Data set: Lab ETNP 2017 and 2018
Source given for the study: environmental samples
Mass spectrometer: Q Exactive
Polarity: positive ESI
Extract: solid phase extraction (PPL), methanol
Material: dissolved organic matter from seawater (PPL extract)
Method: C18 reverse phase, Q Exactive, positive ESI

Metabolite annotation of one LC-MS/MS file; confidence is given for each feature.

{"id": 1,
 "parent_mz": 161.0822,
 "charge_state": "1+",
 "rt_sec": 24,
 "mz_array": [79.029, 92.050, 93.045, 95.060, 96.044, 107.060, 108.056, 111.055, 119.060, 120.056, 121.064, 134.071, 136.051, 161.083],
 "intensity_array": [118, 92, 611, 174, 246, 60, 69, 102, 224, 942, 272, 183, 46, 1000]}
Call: Composition C8H9N4+; not identified further. Confidence 1.00.
Peaks:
- m/z 79.029 C4H3N2+ loss of C4H6N2
- m/z 92.050 C6H6N+ loss of C2H3N3
- m/z 93.045 C5H5N2+ loss of C3H4N2
- m/z 95.060 C5H7N2+ loss of C3H2N2
- m/z 107.060 C6H7N2+ loss of C2H2N2
- m/z 108.056 C5H6N3+ loss of C3H3N
- m/z 119.060 C7H7N2+ loss of CH2N2
- m/z 120.056 C6H6N3+ loss of C2H3N
- m/z 121.064 C6H7N3+•
- m/z 134.071 C7H8N3+ loss of HCN
- m/z 161.083 precursor

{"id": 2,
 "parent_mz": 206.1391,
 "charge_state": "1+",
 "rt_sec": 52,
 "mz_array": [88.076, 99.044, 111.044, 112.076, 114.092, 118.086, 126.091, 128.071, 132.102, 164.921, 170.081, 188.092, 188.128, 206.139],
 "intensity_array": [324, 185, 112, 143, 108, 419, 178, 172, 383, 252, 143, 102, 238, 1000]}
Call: Composition C9H20NO4+; not identified further. Confidence 1.00.
Peaks:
- m/z 88.076 C4H10NO+ loss of C5H10O3
- m/z 99.044 C5H7O2+ loss of C4H13NO2
- m/z 111.044 C6H7O2+ loss of C3H13NO2
- m/z 112.076 C6H10NO+ loss of C3H10O3
- m/z 114.092 C6H12NO+ loss of C3H8O3
- m/z 118.086 C5H12NO2+ loss of C4H8O2
- m/z 126.091 C7H12NO+ loss of C2H8O3
- m/z 128.071 C6H10NO2+ loss of C3H10O2
- m/z 132.102 C6H14NO2+ loss of C3H6O2
- m/z 188.128 C9H18NO3+ loss of H2O
- m/z 206.139 precursor

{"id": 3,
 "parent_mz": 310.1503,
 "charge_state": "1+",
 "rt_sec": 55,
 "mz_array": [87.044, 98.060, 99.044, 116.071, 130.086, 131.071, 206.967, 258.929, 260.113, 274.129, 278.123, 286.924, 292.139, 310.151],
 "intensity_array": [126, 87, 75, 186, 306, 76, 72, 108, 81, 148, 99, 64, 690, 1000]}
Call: C12H24NO8+; most likely C12H23NO8 as [M+H]+. No structure assigned. Confidence 0.97.
Peaks:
- m/z 87.044 C4H7O2+
- m/z 98.060 C5H8NO+
- m/z 99.044 C5H7O2+
- m/z 116.071 C5H10NO2+ loss of C7H14O6
- m/z 130.086 C6H12NO2+ loss of C6H12O6
- m/z 131.071 C6H11O3+ loss of C6H13NO5
- m/z 260.113 C11H18NO6+ loss of CH6O2
- m/z 274.129 C12H20NO6+ loss of 2 H2O
- m/z 292.139 C12H22NO7+ loss of H2O
- m/z 310.151 precursor

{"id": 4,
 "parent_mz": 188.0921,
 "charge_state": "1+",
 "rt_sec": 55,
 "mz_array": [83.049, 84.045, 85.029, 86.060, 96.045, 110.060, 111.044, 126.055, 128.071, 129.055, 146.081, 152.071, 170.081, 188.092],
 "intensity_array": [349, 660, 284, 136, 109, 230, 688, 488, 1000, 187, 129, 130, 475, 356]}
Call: Composition C8H14NO4+; not identified further. Likely class: Organooxygen compounds. Confidence 1.00.
Peaks:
- m/z 83.049 C5H7O+ loss of C3H7NO3
- m/z 84.045 C4H6NO+ loss of C4H8O3
- m/z 85.029 C4H5O2+ loss of C4H9NO2
- m/z 86.060 C4H8NO+ loss of C4H6O3
- m/z 96.045 C5H6NO+ loss of C3H8O3
- m/z 110.060 C6H8NO+ loss of C2H6O3
- m/z 111.044 C6H7O2+ loss of C2H7NO2
- m/z 126.055 C6H8NO2+ loss of C2H6O2
- m/z 128.071 C6H10NO2+ loss of C2H4O2
- m/z 129.055 C6H9O3+ loss of C2H5NO
- m/z 146.081 C6H12NO3+ loss of C2H2O
- m/z 152.071 C8H10NO2+ loss of 2 H2O
- m/z 170.081 C8H12NO3+ loss of H2O
- m/z 188.092 precursor

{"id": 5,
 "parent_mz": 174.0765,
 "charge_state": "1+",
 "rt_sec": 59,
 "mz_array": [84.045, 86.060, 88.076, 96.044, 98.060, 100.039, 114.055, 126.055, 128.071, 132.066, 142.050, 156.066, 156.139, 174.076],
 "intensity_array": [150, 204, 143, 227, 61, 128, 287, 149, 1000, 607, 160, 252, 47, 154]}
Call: C7H12NO4+; most likely C7H11NO4 as [M+H]+. No structure assigned. Confidence 0.98.
Peaks:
- m/z 84.045 C4H6NO+ loss of C3H6O3
- m/z 86.060 C4H8NO+ loss of C3H4O3
- m/z 88.076 C4H10NO+ loss of C3H2O3
- m/z 96.044 C5H6NO+ loss of C2H6O3
- m/z 98.060 C5H8NO+ loss of C2H4O3
- m/z 100.039 C4H6NO2+ loss of C3H6O2
- m/z 114.055 C5H8NO2+ loss of C2H4O2
- m/z 126.055 C6H8NO2+ loss of CH4O2
- m/z 128.071 C6H10NO2+ loss of CH2O2
- m/z 132.066 C5H10NO3+ loss of C2H2O
- m/z 142.050 C6H8NO3+ loss of CH4O
- m/z 156.066 C7H10NO3+ loss of H2O
- m/z 174.076 precursor

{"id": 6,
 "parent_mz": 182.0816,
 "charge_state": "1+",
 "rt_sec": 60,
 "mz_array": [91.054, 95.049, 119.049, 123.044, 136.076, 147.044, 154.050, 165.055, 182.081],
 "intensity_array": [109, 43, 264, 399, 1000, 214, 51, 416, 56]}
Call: [M+H]+, C9H11NO3, NC(Cc1ccc(O)cc1)C(=O)O, Tyrosine [level 2]. (Organic acids and derivatives / Carboxylic acids and derivatives).
Peaks:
- m/z 91.054 C7H7+ loss of C2H5NO3
- m/z 95.049 C6H7O+ loss of C3H5NO2
- m/z 119.049 C8H7O+ loss of CH5NO2
- m/z 123.044 C7H7O2+ loss of C2H5NO
- m/z 136.076 C8H10NO+ loss of CH2O2
- m/z 147.044 C9H7O2+ loss of H2O + NH3
- m/z 165.055 C9H9O3+ loss of NH3
- m/z 182.081 precursor

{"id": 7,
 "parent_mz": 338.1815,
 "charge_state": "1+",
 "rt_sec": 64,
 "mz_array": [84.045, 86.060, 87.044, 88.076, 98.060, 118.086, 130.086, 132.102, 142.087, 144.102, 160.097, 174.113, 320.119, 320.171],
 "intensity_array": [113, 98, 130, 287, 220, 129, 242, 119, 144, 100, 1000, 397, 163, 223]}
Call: Composition C14H28NO8+; not identified further. Confidence 0.99.
Peaks:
- m/z 84.045 C4H6NO+
- m/z 86.060 C4H8NO+
- m/z 87.044 C4H7O2+
- m/z 88.076 C4H10NO+
- m/z 98.060 C5H8NO+
- m/z 118.086 C5H12NO2+
- m/z 130.086 C6H12NO2+
- m/z 132.102 C6H14NO2+
- m/z 142.087 C7H12NO2+ loss of C7H16O6
- m/z 144.102 C7H14NO2+ loss of C7H14O6
- m/z 160.097 C7H14NO3+ loss of C7H14O5
- m/z 174.113 C8H16NO3+ loss of C6H12O5
- m/z 320.171 C14H26NO7+ loss of H2O

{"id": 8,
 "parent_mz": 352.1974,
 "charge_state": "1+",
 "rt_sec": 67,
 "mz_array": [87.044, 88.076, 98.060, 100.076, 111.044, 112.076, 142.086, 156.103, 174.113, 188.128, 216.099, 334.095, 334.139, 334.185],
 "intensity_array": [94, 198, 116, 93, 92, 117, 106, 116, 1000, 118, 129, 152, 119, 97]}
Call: C15H30NO8+; most likely C15H29NO8 as [M+H]+. No structure assigned. Likely class: Organooxygen compounds. Confidence 0.96.
Peaks:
- m/z 87.044 C4H7O2+
- m/z 88.076 C4H10NO+
- m/z 98.060 C5H8NO+
- m/z 100.076 C5H10NO+
- m/z 111.044 C6H7O2+
- m/z 112.076 C6H10NO+
- m/z 142.086 C7H12NO2+
- m/z 156.103 C8H14NO2+ loss of C7H16O6
- m/z 174.113 C8H16NO3+ loss of C7H14O5
- m/z 188.128 C9H18NO3+ loss of C6H12O5

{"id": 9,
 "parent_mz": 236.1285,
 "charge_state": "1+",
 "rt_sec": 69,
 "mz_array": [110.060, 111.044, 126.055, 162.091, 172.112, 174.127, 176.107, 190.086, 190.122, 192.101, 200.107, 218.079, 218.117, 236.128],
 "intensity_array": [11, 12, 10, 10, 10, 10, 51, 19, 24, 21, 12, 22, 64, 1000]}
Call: Composition C13H18NO3+; not identified further. Confidence 1.00.
Chance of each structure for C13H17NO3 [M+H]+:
- Virosine B, O=C1C=C2CC3C(O)CC2(O1)C1CCCCN31 (16%)
- O=C1C=C2CC(O)C3CC2(O1)C1CCCCN31 (4%)
- O=C1C=C2C(O)CC3CC2(O1)C1CCCCN31 (3%)
- none of these (77%)
Peaks:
- m/z 110.060 C6H8NO+ loss of C7H10O2
- m/z 111.044 C6H7O2+ loss of C7H11NO
- m/z 126.055 C6H8NO2+ loss of C7H10O
- m/z 162.091 C10H12NO+ loss of C3H6O2
- m/z 172.112 C12H14N+ loss of CH2O2 + H2O
- m/z 174.127 C12H16N+ loss of CH2O3
- m/z 176.107 C11H14NO+ loss of C2H4O2
- m/z 190.086 C11H12NO2+ loss of C2H6O
- m/z 190.122 C12H16NO+ loss of CH2O2
- m/z 192.101 C11H14NO2+ loss of C2H4O
- m/z 200.107 C13H14NO+ loss of 2 H2O
- m/z 218.117 C13H16NO2+ loss of H2O
- m/z 236.128 precursor

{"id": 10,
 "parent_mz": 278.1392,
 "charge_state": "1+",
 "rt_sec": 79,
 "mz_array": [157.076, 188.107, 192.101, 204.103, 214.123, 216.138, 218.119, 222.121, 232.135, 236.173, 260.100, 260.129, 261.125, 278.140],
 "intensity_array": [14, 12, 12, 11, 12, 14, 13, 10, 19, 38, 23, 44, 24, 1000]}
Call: Composition C15H20NO4+; not identified further. Confidence 0.95.
Peaks:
- m/z 188.107 C12H14NO+ loss of C3H6O3
- m/z 192.101 C11H14NO2+ loss of C4H6O2
- m/z 214.123 C14H16NO+ loss of CH2O2 + H2O
- m/z 216.138 C14H18NO+ loss of CH2O3
- m/z 218.119 C13H16NO2+ loss of C2H4O2
- m/z 260.129 C15H18NO3+ loss of H2O
- m/z 278.140 precursor

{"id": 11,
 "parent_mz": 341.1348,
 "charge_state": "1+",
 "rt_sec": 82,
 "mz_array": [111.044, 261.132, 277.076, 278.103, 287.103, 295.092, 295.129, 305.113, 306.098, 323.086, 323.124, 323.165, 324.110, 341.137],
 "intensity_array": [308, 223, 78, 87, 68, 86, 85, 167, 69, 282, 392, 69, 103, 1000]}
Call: Composition C15H21N2O7+; not identified further. This ion alone may not settle the call. Confidence 0.97.
Peaks:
- m/z 111.044 C6H7O2+
- m/z 278.103 C14H16NO5+ loss of CH5NO2
- m/z 287.103 C15H15N2O4+ loss of 3 H2O
- m/z 295.092 C13H15N2O6+ loss of C2H6O
- m/z 295.129 C14H19N2O5+ loss of CH2O2
- m/z 305.113 C15H17N2O5+ loss of 2 H2O
- m/z 306.098 C15H16NO6+ loss of H2O + NH3
- m/z 323.124 C15H19N2O6+ loss of H2O
- m/z 341.137 precursor

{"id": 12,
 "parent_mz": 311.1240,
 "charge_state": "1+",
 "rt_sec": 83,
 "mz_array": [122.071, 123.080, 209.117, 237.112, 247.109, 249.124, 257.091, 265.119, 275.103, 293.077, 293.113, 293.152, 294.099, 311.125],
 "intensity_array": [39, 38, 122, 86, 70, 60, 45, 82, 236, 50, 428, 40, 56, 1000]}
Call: C14H19N2O6+; most likely C14H18N2O6 as [M+H]+. No structure assigned. Confidence 0.84.
Peaks:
- m/z 123.080 C8H11O+ loss of C6H8N2O5
- m/z 209.117 C12H17O3+ loss of C2H2N2O3
- m/z 237.112 C13H17O4+ loss of CH2N2O2
- m/z 249.124 C13H17N2O3+ loss of CH2O3
- m/z 257.091 C14H13N2O3+ loss of 3 H2O
- m/z 265.119 C13H17N2O4+ loss of CH2O2
- m/z 275.103 C14H15N2O4+ loss of 2 H2O
- m/z 293.113 C14H17N2O5+ loss of H2O
- m/z 311.125 precursor

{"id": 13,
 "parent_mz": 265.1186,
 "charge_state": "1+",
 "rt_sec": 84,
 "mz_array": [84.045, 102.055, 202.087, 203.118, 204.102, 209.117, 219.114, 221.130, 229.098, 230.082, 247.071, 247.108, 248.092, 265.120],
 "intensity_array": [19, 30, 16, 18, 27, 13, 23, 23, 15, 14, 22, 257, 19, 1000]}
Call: Composition C13H17N2O4+; not identified further. Confidence 0.94.
Peaks:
- m/z 84.045 C4H6NO+ loss of C9H11NO3
- m/z 102.055 C4H8NO2+ loss of C9H9NO2
- m/z 202.087 C12H12NO2+ loss of CH5NO2
- m/z 203.118 C12H15N2O+ loss of CH2O3
- m/z 204.102 C12H14NO2+ loss of CH3NO2
- m/z 209.117 C12H17O3+ loss of CN2O
- m/z 219.114 C12H15N2O2+ loss of CH2O2
- m/z 230.082 C13H12NO3+ loss of H2O + NH3
- m/z 247.108 C13H15N2O3+ loss of H2O
- m/z 248.092 C13H14NO4+ loss of NH3
- m/z 265.120 precursor

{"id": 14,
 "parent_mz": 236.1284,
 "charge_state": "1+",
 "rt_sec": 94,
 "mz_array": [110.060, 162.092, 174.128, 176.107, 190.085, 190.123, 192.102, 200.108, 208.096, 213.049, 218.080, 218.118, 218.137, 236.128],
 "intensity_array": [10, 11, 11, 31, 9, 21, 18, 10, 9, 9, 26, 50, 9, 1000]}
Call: Composition C13H18NO3+; not identified further. Confidence 1.00.
Chance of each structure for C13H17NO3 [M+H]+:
- Virosine B, O=C1C=C2CC3C(O)CC2(O1)C1CCCCN31 (16%)
- O=C1C=C2CC(O)C3CC2(O1)C1CCCCN31 (4%)
- O=C1C=C2C(O)CC3CC2(O1)C1CCCCN31 (3%)
- none of these (77%)
Peaks:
- m/z 110.060 C6H8NO+ loss of C7H10O2
- m/z 162.092 C10H12NO+ loss of C3H6O2
- m/z 174.128 C12H16N+ loss of CH2O3
- m/z 176.107 C11H14NO+ loss of C2H4O2
- m/z 190.123 C12H16NO+ loss of CH2O2
- m/z 192.102 C11H14NO2+ loss of C2H4O
- m/z 200.108 C13H14NO+ loss of 2 H2O
- m/z 208.096 C11H14NO3+ loss of C2H4
- m/z 218.118 C13H16NO2+ loss of H2O
- m/z 236.128 precursor

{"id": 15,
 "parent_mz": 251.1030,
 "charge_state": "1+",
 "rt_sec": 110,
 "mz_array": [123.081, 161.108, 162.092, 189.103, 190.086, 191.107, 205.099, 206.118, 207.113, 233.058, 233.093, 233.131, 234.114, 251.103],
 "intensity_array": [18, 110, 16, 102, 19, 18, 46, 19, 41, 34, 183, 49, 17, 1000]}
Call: Composition C12H15N2O4+; not identified further. Confidence 1.00.
Peaks:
- m/z 123.081 C8H11O+ loss of C4H4N2O3
- m/z 161.108 C10H13N2+ loss of C2H2O4
- m/z 162.092 C10H12NO+ loss of C2H3NO3
- m/z 189.103 C11H13N2O+ loss of CH2O3
- m/z 190.086 C11H12NO2+ loss of CH3NO2
- m/z 207.113 C11H15N2O2+ loss of CO2
- m/z 233.093 C12H13N2O3+ loss of H2O
- m/z 251.103 precursor

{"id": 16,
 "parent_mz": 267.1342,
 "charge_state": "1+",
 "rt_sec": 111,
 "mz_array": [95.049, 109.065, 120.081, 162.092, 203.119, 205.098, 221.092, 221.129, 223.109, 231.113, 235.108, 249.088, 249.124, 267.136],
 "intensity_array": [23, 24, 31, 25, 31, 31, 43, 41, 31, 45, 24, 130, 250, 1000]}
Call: Composition C13H19N2O4+; not identified further. Confidence 0.91.
Peaks:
- m/z 95.049 C6H7O+ loss of C7H12N2O3
- m/z 109.065 C7H9O+ loss of C6H10N2O3
- m/z 120.081 C8H10N+ loss of C5H9NO4
- m/z 162.092 C10H12NO+ loss of C3H7NO3
- m/z 203.119 C12H15N2O+ loss of CH2O2 + H2O
- m/z 205.098 C11H13N2O2+ loss of C2H6O2
- m/z 221.092 C11H13N2O3+ loss of C2H6O
- m/z 221.129 C12H17N2O2+ loss of CH2O2
- m/z 231.113 C13H15N2O2+ loss of 2 H2O
- m/z 235.108 C12H15N2O3+ loss of CH4O
- m/z 249.124 C13H17N2O3+ loss of H2O
- m/z 267.136 precursor

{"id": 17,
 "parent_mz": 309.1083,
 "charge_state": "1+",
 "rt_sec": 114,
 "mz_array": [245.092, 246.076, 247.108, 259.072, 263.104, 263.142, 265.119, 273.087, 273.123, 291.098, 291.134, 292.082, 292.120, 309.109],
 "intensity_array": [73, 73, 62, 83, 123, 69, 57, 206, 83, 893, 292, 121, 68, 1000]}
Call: Composition C14H17N2O6+; not identified further. Confidence 1.00.
Peaks:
- m/z 245.092 C13H13N2O3+ loss of CH2O2 + H2O
- m/z 246.076 C13H12NO4+ loss of CH5NO2
- m/z 247.108 C13H15N2O3+ loss of CH2O3
- m/z 259.072 C13H11N2O4+ loss of CH6O2
- m/z 265.119 C13H17N2O4+ loss of CO2
- m/z 273.087 C14H13N2O4+ loss of 2 H2O
- m/z 291.098 C14H15N2O5+ loss of H2O
- m/z 292.082 C14H14NO6+ loss of NH3
- m/z 309.109 precursor

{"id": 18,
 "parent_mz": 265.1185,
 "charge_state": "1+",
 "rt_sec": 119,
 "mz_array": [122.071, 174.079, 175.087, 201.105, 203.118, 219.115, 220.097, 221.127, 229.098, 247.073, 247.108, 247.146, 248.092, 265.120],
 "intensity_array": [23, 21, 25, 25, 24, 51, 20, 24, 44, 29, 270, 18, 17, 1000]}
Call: Composition C13H17N2O4+; not identified further. Confidence 1.00.
Peaks:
- m/z 175.087 C10H11N2O+ loss of C3H6O3
- m/z 203.118 C12H15N2O+ loss of CH2O3
- m/z 220.097 C12H14NO3+ loss of CH3NO
- m/z 229.098 C13H13N2O2+ loss of 2 H2O
- m/z 247.108 C13H15N2O3+ loss of H2O
- m/z 248.092 C13H14NO4+ loss of NH3
- m/z 265.120 precursor

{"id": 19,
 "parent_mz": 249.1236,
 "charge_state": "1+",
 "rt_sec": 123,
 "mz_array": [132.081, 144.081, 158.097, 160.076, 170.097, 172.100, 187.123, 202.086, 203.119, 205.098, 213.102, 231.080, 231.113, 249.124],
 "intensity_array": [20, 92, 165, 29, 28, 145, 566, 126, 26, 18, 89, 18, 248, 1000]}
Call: Composition C13H17N2O3+; not identified further. Possibly formed in the source. Confidence 1.00.
Peaks:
- m/z 144.081 C10H10N+ loss of C3H7NO3
- m/z 158.097 C11H12N+ loss of C2H5NO3
- m/z 160.076 C10H10NO+ loss of C3H7NO2
- m/z 170.097 C12H12N+ loss of CH5NO3
- m/z 172.100 C11H12N2+•
- m/z 187.123 C12H15N2+ loss of CH2O3
- m/z 202.086 C12H12NO2+ loss of CH5NO
- m/z 203.119 C12H15N2O+ loss of CH2O2
- m/z 213.102 C13H13N2O+ loss of 2 H2O
- m/z 231.113 C13H15N2O2+ loss of H2O
- m/z 249.124 precursor

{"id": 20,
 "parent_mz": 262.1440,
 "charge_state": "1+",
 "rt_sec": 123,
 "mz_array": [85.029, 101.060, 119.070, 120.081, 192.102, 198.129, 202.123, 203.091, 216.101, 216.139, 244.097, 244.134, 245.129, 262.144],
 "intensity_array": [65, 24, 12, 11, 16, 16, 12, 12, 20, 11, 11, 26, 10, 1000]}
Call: Composition C15H20NO3+; not identified further. Confidence 0.99.
Peaks:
- m/z 85.029 C4H5O2+ loss of C11H15NO
- m/z 101.060 C5H9O2+ loss of C10H11NO
- m/z 119.070 C5H11O3+ loss of C10H9N
- m/z 120.081 C8H10N+ loss of C7H10O3
- m/z 192.102 C11H14NO2+ loss of C4H6O
- m/z 198.129 C14H16N+ loss of CH2O2 + H2O
- m/z 202.123 C13H16NO+ loss of C2H4O2
- m/z 216.101 C13H14NO2+ loss of C2H6O
- m/z 216.139 C14H18NO+ loss of CH2O2
- m/z 244.134 C15H18NO2+ loss of H2O
- m/z 262.144 precursor

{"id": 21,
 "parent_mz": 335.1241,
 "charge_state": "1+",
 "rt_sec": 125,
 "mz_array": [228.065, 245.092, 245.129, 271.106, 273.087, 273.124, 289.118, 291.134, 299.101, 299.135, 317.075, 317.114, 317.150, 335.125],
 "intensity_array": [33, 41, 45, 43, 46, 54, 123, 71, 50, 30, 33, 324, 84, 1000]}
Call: Composition C16H19N2O6+; not identified further. Confidence 0.96.
Peaks:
- m/z 228.065 C13H10NO3+ loss of C3H9NO3
- m/z 245.092 C13H13N2O3+ loss of C3H6O3
- m/z 245.129 C14H17N2O2+ loss of C2H2O4
- m/z 271.106 C12H17NO6+•
- m/z 273.087 C14H13N2O4+ loss of C2H6O2
- m/z 273.124 C15H17N2O3+ loss of CH2O3
- m/z 289.118 C15H17N2O4+ loss of CH2O2
- m/z 291.134 C15H19N2O4+ loss of CO2
- m/z 317.114 C16H17N2O5+ loss of H2O
- m/z 335.125 precursor

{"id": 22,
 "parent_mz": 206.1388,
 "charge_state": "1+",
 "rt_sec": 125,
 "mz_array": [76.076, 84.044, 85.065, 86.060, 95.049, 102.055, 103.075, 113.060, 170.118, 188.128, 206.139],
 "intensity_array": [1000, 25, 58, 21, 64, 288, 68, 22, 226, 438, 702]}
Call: Dexpanthenol, C9H19NO4, [M+H]+, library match (level 2). SMILES CC(C)(CO)C(O)C(=O)NCCCO. Belongs to Lipids and lipid-like molecules > Fatty Acyls.
Peaks:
- m/z 76.076 C3H10NO+ loss of C6H10O3
- m/z 84.044 C4H6NO+ loss of C5H14O3
- m/z 85.065 C5H9O+ loss of C4H11NO3
- m/z 86.060 C4H8NO+ loss of C5H12O3
- m/z 95.049 C6H7O+ loss of C3H13NO3
- m/z 102.055 C4H8NO2+ from *C(=O)NCCCO
- m/z 103.075 C5H11O2+ from *C(O)C(C)(C)CO
- m/z 113.060 C6H9O2+ loss of C3H11NO2
- m/z 170.118 C9H16NO2+ loss of 2 H2O
- m/z 188.128 C9H18NO3+ loss of H2O
- m/z 206.139 precursor

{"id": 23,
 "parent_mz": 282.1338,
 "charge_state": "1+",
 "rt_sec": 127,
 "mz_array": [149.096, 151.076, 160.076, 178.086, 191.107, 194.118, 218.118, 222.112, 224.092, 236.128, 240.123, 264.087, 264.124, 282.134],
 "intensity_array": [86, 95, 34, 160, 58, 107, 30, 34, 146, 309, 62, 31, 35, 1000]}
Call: C14H20NO5+; most likely C14H19NO5 as [M+H]+. No structure assigned. Likely class: Carboxylic acids and derivatives. Confidence 0.96.
Chance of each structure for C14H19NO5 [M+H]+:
- CC(=O)C=CC=C(C)C1CNC(C(=O)O)C1CC(=O)O (in silico) (22%)
- none of these (78%)
Peaks:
- m/z 149.096 C10H13O+ loss of C4H7NO4
- m/z 151.076 C9H11O2+ loss of C5H9NO3
- m/z 160.076 C10H10NO+ loss of C4H10O4
- m/z 178.086 C10H12NO2+ loss of C4H8O3
- m/z 191.107 C12H15O2+ loss of C2H5NO3
- m/z 194.118 C11H16NO2+ loss of C3H4O3
- m/z 218.118 C13H16NO2+ loss of CH2O2 + H2O
- m/z 222.112 C12H16NO3+ loss of C2H4O2
- m/z 224.092 C11H14NO4+ loss of C3H6O
- m/z 236.128 C13H18NO3+ loss of CH2O2
- m/z 240.123 C12H18NO4+ loss of C2H2O
- m/z 264.124 C14H18NO4+ loss of H2O
- m/z 282.134 precursor

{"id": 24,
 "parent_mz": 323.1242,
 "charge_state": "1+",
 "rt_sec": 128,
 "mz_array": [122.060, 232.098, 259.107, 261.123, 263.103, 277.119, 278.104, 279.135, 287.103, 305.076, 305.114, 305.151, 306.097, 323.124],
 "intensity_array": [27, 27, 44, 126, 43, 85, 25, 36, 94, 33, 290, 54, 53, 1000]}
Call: Composition C15H19N2O6+; not identified further. Confidence 0.99.
Peaks:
- m/z 122.060 C7H8NO+
- m/z 232.098 C13H14NO3+ loss of C2H5NO3
- m/z 261.123 C14H17N2O3+ loss of CH2O3
- m/z 263.103 C13H15N2O4+ loss of C2H4O2
- m/z 277.119 C14H17N2O4+ loss of CH2O2
- m/z 279.135 C14H19N2O4+ loss of CO2
- m/z 287.103 C15H15N2O4+ loss of 2 H2O
- m/z 305.114 C15H17N2O5+ loss of H2O
- m/z 306.097 C15H16NO6+ loss of NH3
- m/z 323.124 precursor

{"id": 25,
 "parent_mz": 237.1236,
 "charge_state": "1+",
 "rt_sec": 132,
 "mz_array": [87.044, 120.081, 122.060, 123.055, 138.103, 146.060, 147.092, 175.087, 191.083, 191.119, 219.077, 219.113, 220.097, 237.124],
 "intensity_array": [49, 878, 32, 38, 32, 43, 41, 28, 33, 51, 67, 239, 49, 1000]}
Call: C12H17N2O3+; most likely C12H16N2O3 as [M+H]+. No structure assigned. Confidence 0.88.
Peaks:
- m/z 87.044 C4H7O2+ loss of C8H10N2O
- m/z 120.081 C8H10N+ loss of C4H7NO3
- m/z 123.055 C6H7N2O+ loss of C6H10O2
- m/z 146.060 C9H8NO+ loss of C3H9NO2
- m/z 147.092 C9H11N2+ loss of C3H6O3
- m/z 219.113 C12H15N2O2+ loss of H2O
- m/z 220.097 C12H14NO3+ loss of NH3
- m/z 237.124 precursor

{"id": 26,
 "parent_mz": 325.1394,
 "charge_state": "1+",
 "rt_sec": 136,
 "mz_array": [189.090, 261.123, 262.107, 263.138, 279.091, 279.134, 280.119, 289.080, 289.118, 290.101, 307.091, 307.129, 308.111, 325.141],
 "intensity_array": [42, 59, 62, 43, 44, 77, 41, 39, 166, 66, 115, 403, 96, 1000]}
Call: Composition C15H21N2O6+; not identified further. Confidence 0.99.
Peaks:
- m/z 189.090 C12H13O2+ loss of C3H8N2O4
- m/z 262.107 C14H16NO4+ loss of CH5NO2
- m/z 279.134 C14H19N2O4+ loss of CH2O2
- m/z 280.119 C14H18NO5+ loss of CH3NO
- m/z 289.118 C15H17N2O4+ loss of 2 H2O
- m/z 307.129 C15H19N2O5+ loss of H2O
- m/z 325.141 precursor

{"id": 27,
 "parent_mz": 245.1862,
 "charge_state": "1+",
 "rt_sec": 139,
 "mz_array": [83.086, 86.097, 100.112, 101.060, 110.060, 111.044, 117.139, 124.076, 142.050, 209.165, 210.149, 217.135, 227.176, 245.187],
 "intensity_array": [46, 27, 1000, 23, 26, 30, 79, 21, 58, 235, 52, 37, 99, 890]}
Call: C12H25N2O3+; most likely C12H24N2O3 as [M+H]+. No structure assigned. Confidence 0.97.
Chance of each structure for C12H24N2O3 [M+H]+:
- 6-(6-aminohexylamino)-6-oxohexanoic acid, NCCCCCCNC(=O)CCCCC(=O)O (in silico) (22%)
- none of these (78%)
Peaks:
- m/z 83.086 C6H11+ loss of C6H14N2O3
- m/z 100.112 C6H14N+ loss of C6H11NO3
- m/z 117.139 C6H17N2+ loss of C6H8O3
- m/z 209.165 C12H21N2O+ loss of 2 H2O
- m/z 210.149 C12H20NO2+ loss of H2O + NH3
- m/z 227.176 C12H23N2O2+ loss of H2O
- m/z 245.187 precursor

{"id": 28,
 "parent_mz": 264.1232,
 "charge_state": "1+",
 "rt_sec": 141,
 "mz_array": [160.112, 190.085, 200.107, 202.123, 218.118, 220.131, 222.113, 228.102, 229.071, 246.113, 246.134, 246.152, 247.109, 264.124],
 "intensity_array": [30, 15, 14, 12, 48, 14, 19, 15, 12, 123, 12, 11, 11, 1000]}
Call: Composition C14H18NO4+; not identified further. Confidence 1.00.
Peaks:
- m/z 160.112 C11H14N+ loss of C3H4O4
- m/z 200.107 C13H14NO+ loss of CH2O2 + H2O
- m/z 202.123 C13H16NO+ loss of CH2O3
- m/z 218.118 C13H16NO2+ loss of CH2O2
- m/z 222.113 C12H16NO3+ loss of C2H2O
- m/z 228.102 C14H14NO2+ loss of 2 H2O
- m/z 246.113 C14H16NO3+ loss of H2O
- m/z 264.124 precursor

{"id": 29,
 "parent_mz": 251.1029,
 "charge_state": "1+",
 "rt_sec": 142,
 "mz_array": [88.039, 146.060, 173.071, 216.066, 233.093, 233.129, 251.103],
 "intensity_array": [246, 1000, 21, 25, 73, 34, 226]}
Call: C12H15N2O4+; most likely C12H14N2O4 as [M+H]+. No structure assigned. Confidence 0.80.
Chance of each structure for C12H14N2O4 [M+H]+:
- COC(=O)C(N)CC1(O)C(=O)Nc2ccccc21 (in silico) (10%)
- none of these (90%)
Peaks:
- m/z 88.039 C3H6NO2+ loss of C9H9NO2
- m/z 146.060 C9H8NO+ loss of C3H7NO3
- m/z 233.093 C12H13N2O3+ loss of H2O
- m/z 251.103 precursor

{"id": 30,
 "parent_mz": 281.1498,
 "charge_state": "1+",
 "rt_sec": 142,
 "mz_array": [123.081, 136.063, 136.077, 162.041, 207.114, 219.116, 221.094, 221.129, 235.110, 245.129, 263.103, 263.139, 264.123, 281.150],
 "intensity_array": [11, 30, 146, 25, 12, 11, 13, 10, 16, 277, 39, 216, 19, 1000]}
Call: Composition C14H21N2O4+; not identified further. Confidence 1.00.
Peaks:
- m/z 123.081 C8H11O+ loss of C6H10N2O3
- m/z 136.063 C7H8N2O+•
- m/z 245.129 C14H17N2O2+ loss of 2 H2O
- m/z 263.139 C14H19N2O3+ loss of H2O
- m/z 264.123 C14H18NO4+ loss of NH3
- m/z 281.150 precursor
